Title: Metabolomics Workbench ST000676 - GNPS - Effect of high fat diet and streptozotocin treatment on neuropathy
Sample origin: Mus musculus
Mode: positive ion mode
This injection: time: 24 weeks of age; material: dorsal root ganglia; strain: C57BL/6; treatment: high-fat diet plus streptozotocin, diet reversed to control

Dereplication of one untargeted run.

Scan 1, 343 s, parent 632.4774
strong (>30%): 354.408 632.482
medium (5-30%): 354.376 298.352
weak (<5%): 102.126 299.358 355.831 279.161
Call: Unassigned.

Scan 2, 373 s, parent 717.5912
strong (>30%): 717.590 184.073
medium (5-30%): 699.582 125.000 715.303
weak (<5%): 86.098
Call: SM 35:1;O2, C40H81N2O6P, [M+H]+; sphingomyelin by its class-specific fragments.
Annotated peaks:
- m/z 717.590 C40H82N2O6P+ precursor
- m/z 699.582 C40H80N2O5P+
- m/z 184.073 C5H15NO4P+
- m/z 125.000 C2H6O4P+

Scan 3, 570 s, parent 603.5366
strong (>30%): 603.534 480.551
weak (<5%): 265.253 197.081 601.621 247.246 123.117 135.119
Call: Not annotated.

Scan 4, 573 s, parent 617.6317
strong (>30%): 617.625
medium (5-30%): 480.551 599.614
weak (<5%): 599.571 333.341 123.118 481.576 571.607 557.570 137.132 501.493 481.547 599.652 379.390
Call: No annotation.

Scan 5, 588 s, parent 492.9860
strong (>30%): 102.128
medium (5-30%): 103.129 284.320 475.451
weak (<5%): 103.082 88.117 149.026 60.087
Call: No annotation.

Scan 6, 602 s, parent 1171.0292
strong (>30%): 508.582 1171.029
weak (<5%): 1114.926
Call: Unknown.

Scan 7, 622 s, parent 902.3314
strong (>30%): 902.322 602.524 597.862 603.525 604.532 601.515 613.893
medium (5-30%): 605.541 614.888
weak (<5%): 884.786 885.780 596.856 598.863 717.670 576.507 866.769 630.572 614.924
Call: No annotation.
